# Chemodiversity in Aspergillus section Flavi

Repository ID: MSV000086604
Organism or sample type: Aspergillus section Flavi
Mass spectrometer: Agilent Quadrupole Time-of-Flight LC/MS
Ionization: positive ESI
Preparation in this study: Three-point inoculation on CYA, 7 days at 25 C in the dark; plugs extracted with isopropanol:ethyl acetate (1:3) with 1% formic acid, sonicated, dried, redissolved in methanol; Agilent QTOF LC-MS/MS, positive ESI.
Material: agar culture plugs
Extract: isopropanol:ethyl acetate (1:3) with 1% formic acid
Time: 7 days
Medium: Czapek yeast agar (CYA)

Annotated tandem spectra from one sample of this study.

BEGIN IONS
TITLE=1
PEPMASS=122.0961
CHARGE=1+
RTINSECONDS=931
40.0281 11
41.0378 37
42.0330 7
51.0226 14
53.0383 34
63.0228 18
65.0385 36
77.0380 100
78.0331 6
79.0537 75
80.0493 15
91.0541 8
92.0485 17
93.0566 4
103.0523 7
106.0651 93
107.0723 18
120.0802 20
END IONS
Ion C8H12N+, likely [M+H]+ of C8H11N; structure open.
Fragment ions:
  41.0378 = C3H5+ (C5H7N lost)
  42.0330 = C2H4N+ (C6H8 lost)
  51.0226 = C4H3+ (C4H9N lost)
  53.0383 = C4H5+ (C4H7N lost)
  63.0228 = C5H3+ (C3H9N lost)
  65.0385 = C5H5+ (C3H7N lost)
  77.0380 = C6H5+ (C2H7N lost)
  78.0331 = C5H4N+ (C3H8 lost)
  79.0537 = C6H7+ (C2H5N lost)
  80.0493 = C5H6N+ (C3H6 lost)
  91.0541 = C7H7+ (CH5N lost)
  92.0485 = C6H6N+ (C2H6 lost)
  106.0651 = C7H8N+ (CH4 lost)
  107.0723 = C7H9N+•
Candidates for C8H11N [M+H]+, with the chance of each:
  2,4,6-Trimethylpyridine, Cc1cc(C)nc(C)c1 (28%)
  2,3,6-trimethylpyridine, Cc1ccc(C)c(C)n1 (6%)
  2,3,5-Trimethylpyridine, Cc1cnc(C)c(C)c1 (4%)
  none of these (62%)

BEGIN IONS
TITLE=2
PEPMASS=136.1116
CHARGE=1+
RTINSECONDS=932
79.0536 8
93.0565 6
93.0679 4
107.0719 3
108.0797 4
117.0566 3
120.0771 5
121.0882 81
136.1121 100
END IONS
Composition C9H14N+; not identified further.
Fragment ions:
  79.0536 = C6H7+ (C3H7N lost)
  108.0797 = C7H10N+ (C2H4 lost)
  121.0882 = C8H11N+•
  136.1121 = C9H14N+ precursor

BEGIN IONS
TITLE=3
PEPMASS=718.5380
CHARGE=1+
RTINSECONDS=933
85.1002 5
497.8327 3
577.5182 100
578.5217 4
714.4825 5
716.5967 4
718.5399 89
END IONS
Level 3: PE 34:1 | C39H76NO8P | [M+H]+.
Fragment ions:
  85.1002 = C6H13+
  577.5182 = C37H69O4+
  718.5399 = C39H77NO8P+ precursor

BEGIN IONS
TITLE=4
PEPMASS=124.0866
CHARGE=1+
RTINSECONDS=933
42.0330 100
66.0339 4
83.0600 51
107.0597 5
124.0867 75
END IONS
Composition C6H10N3+; not identified further.
Fragment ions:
  42.0330 = C2H4N+ (C4H6N2 lost)
  66.0339 = C4H4N+ (C2H6N2 lost)
  83.0600 = C4H7N2+ (C2H3N lost)
  107.0597 = C6H7N2+ (NH3 lost)
  124.0867 = C6H10N3+ precursor

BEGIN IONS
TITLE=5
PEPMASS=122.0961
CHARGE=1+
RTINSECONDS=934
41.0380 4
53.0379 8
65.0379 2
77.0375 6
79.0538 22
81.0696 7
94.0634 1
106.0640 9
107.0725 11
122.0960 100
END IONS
Composition C8H12N+; not identified further. Class: Pyridines and derivatives.
Fragment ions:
  41.0380 = C3H5+ (C5H7N lost)
  53.0379 = C4H5+ (C4H7N lost)
  65.0379 = C5H5+ (C3H7N lost)
  77.0375 = C6H5+ (C2H7N lost)
  79.0538 = C6H7+ (C2H5N lost)
  81.0696 = C6H9+ (C2H3N lost)
  106.0640 = C7H8N+ (CH4 lost)
  107.0725 = C7H9N+•
  122.0960 = C8H12N+ precursor

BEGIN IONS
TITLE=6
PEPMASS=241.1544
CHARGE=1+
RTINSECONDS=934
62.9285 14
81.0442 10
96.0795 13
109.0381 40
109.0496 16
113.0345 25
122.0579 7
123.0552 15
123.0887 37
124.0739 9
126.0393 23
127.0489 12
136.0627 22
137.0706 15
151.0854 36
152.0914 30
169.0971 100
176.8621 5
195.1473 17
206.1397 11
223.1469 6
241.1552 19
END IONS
Ion C12H21N2O3+, likely [M+H]+ of C12H20N2O3; structure open.
Fragment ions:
  81.0442 = C4H5N2+
  96.0795 = C6H10N+
  113.0345 = C4H5N2O2+
  123.0552 = C6H7N2O+
  127.0489 = C5H7N2O2+
  136.0627 = C7H8N2O+•
  137.0706 = C7H9N2O+
  151.0854 = C8H11N2O+ (C4H10O2 lost)
  169.0971 = C8H13N2O2+ (C4H8O lost)
  241.1552 = C12H21N2O3+ precursor
Candidates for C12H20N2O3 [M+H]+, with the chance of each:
  Neohydroxyaspergillic Acid, CC(C)Cc1ncc(C(O)C(C)C)n(O)c1=O (38%)
  CCCn1cc(N)cc1C(=O)OCC(C)CO (8%)
  CCC(C)(O)c1cnc(CC(C)C)c(=O)n1O (8%)
  3-hydroxybutyl 4-amino-1-propylpyrrole-2-carboxylate, CCCn1cc(N)cc1C(=O)OCCC(C)O (5%)
  none of these (41%)

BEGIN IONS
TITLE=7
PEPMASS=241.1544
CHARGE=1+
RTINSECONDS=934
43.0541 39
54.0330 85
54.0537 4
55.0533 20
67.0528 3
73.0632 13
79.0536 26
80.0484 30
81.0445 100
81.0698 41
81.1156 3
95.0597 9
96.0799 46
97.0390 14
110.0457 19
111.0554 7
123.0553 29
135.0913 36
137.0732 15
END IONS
Ion C12H21N2O3+, likely [M+H]+ of C12H20N2O3; structure open. Class: Diazines.
Fragment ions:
  43.0541 = C3H7+
  54.0330 = C3H4N+
  55.0533 = C4H7+
  79.0536 = C6H7+
  80.0484 = C5H6N+
  81.0445 = C4H5N2+
  81.0698 = C6H9+
  95.0597 = C5H7N2+
  96.0799 = C6H10N+
  97.0390 = C4H5N2O+
  111.0554 = C5H7N2O+
  123.0553 = C6H7N2O+
  135.0913 = C8H11N2+
Candidates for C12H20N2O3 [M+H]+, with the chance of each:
  Neohydroxyaspergillic Acid, CC(C)Cc1ncc(C(O)C(C)C)n(O)c1=O (40%)
  CCC(C)(O)c1cnc(CC(C)C)c(=O)n1O (25%)
  none of these (35%)

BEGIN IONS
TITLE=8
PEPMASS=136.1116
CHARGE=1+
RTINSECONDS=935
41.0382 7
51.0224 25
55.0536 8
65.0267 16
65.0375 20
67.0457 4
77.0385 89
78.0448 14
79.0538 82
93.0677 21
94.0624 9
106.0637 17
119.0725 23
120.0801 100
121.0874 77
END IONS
Composition C9H14N+; not identified further.
Fragment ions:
  41.0382 = C3H5+ (C6H9N lost)
  51.0224 = C4H3+ (C5H11N lost)
  55.0536 = C4H7+ (C5H7N lost)
  65.0267 = C4H3N+•
  65.0375 = C5H5+ (C4H9N lost)
  77.0385 = C6H5+ (C3H9N lost)
  79.0538 = C6H7+ (C3H7N lost)
  120.0801 = C8H10N+ (CH4 lost)
  121.0874 = C8H11N+•

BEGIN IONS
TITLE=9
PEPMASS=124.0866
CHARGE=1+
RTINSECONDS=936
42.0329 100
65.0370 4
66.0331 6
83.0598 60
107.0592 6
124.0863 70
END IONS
Composition C6H10N3+; not identified further.
Fragment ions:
  42.0329 = C2H4N+ (C4H6N2 lost)
  66.0331 = C4H4N+ (C2H6N2 lost)
  83.0598 = C4H7N2+ (C2H3N lost)
  107.0592 = C6H7N2+ (NH3 lost)
  124.0863 = C6H10N3+ precursor

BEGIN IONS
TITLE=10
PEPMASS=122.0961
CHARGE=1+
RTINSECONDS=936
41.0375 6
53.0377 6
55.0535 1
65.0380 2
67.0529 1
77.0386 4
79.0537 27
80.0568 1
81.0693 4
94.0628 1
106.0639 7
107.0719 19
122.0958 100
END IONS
Ion C8H12N+, likely [M+H]+ of C8H11N; structure open. Class: Pyridines and derivatives.
Fragment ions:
  53.0377 = C4H5+ (C4H7N lost)
  65.0380 = C5H5+ (C3H7N lost)
  77.0386 = C6H5+ (C2H7N lost)
  79.0537 = C6H7+ (C2H5N lost)
  81.0693 = C6H9+ (C2H3N lost)
  106.0639 = C7H8N+ (CH4 lost)
  107.0719 = C7H9N+•
  122.0958 = C8H12N+ precursor
Candidates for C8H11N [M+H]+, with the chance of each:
  2,4,6-Trimethylpyridine, Cc1cc(C)nc(C)c1 (48%)
  2,3,6-trimethylpyridine, Cc1ccc(C)c(C)n1 (6%)
  none of these (46%)

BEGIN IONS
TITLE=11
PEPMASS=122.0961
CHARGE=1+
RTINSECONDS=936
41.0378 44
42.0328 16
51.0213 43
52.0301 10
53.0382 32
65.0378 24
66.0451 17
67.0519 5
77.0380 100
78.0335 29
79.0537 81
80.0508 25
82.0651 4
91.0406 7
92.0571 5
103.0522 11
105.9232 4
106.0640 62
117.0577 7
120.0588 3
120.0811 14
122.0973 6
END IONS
Ion C8H12N+, likely [M+H]+ of C8H11N; structure open.
Fragment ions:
  41.0378 = C3H5+ (C5H7N lost)
  42.0328 = C2H4N+ (C6H8 lost)
  53.0382 = C4H5+ (C4H7N lost)
  65.0378 = C5H5+ (C3H7N lost)
  77.0380 = C6H5+ (C2H7N lost)
  78.0335 = C5H4N+ (C3H8 lost)
  79.0537 = C6H7+ (C2H5N lost)
  82.0651 = C5H8N+ (C3H4 lost)
  106.0640 = C7H8N+ (CH4 lost)
  122.0973 = C8H12N+ precursor
Candidates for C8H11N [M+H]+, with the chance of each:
  2,4,6-Trimethylpyridine, Cc1cc(C)nc(C)c1 (28%)
  2,3,6-trimethylpyridine, Cc1ccc(C)c(C)n1 (6%)
  2,3,5-Trimethylpyridine, Cc1cnc(C)c(C)c1 (4%)
  none of these (62%)

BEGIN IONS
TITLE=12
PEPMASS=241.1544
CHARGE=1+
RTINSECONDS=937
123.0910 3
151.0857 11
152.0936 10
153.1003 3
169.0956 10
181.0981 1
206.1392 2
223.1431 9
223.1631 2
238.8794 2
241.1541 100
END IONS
Ion C12H21N2O3+, likely [M+H]+ of C12H20N2O3; structure open.
Fragment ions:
  123.0910 = C7H11N2+
  151.0857 = C8H11N2O+ (C4H10O2 lost)
  152.0936 = C8H12N2O+•
  223.1431 = C12H19N2O2+ (H2O lost)
  241.1541 = C12H21N2O3+ precursor
Candidates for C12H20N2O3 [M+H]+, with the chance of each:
  CC(C)Cc1ncc(C(O)C(C)C)[n+]([O-])c1O (29%)
  CCC(C)(O)c1cnc(CC(C)C)c(=O)n1O (14%)
  none of these (57%)
